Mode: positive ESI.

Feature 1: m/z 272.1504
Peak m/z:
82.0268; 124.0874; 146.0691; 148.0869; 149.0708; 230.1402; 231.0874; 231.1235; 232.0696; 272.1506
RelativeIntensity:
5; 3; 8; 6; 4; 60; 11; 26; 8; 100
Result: Composition C14H18N5O+; not identified further. Another ion of the same compound would help confirm this. Observed at 828 s.
Peak assignments: 124.0874 C6H10N3+; 148.0869 C8H10N3+; 149.0708 C8H9N2O+; 230.1402 C12H16N5+; 272.1506 C14H18N5O+ (precursor)

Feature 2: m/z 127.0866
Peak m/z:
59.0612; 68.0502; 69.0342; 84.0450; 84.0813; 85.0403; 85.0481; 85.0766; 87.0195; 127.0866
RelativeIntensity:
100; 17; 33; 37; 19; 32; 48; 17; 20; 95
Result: C6H11N2O+; most likely C6H10N2O as [M+H]+. No structure assigned. Observed at 828 s.
Peak assignments: 59.0612 C2H7N2+; 68.0502 C4H6N+; 69.0342 C4H5O+; 84.0450 C4H6NO+; 84.0813 C5H10N+; 85.0403 C3H5N2O+; 85.0766 C4H9N2+; 127.0866 C6H11N2O+ (precursor)
Ranked candidates for C6H10N2O [M+H]+: 2,4-dimethyl-4,5-dihydro-1H-pyrimidin-6-one, CC1=NC(C)CC(=O)N1, p=35%; not listed, p=65%

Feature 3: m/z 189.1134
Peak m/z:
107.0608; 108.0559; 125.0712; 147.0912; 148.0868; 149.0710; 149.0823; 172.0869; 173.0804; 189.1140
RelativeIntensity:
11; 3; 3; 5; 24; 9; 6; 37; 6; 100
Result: Composition C10H13N4+; not identified further. Observed at 830 s.
Peak assignments: 107.0608 C6H7N2+; 108.0559 C5H6N3+; 147.0912 C9H11N2+; 148.0868 C8H10N3+; 149.0823 C7H9N4+; 172.0869 C10H10N3+; 189.1140 C10H13N4+ (precursor)

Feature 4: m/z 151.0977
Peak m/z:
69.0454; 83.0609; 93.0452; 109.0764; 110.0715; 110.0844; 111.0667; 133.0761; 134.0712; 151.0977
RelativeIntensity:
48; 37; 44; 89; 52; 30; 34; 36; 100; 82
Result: Composition C7H11N4+; not identified further. Observed at 833 s.
Peak assignments: 69.0454 C3H5N2+; 83.0609 C4H7N2+; 93.0452 C5H5N2+; 109.0764 C6H9N2+; 110.0715 C5H8N3+; 111.0667 C4H7N4+; 134.0712 C7H8N3+; 151.0977 C7H11N4+ (precursor)

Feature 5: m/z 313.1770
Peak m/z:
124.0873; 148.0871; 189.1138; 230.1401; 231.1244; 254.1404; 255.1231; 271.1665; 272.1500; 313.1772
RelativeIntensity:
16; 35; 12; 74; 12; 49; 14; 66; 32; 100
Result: Composition C16H21N6O+; not identified further. Another ion of the same compound would help confirm this. Observed at 834 s.
Peak assignments: 124.0873 C6H10N3+; 148.0871 C8H10N3+; 189.1138 C10H13N4+; 230.1401 C12H16N5+; 231.1244 C12H15N4O+; 254.1404 C14H16N5+; 271.1665 C14H19N6+; 313.1772 C16H21N6O+ (precursor)

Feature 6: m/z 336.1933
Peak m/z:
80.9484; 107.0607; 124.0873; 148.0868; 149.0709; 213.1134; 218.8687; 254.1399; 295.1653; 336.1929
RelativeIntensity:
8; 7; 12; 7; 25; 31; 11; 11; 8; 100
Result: Composition C18H22N7+; not identified further. Another ion of the same compound would help confirm this. Observed at 836 s.
Peak assignments: 107.0607 C6H7N2+; 124.0873 C6H10N3+; 148.0868 C8H10N3+; 149.0709 C6H7N5+•; 213.1134 C12H13N4+; 254.1399 C14H16N5+; 336.1929 C18H22N7+ (precursor)

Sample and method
Instrument: Q Exactive
Method: C18 RP UHPLC, Q Exactive, positive mode
Run type: blank
Data set: Lab Serum Samples 11122019
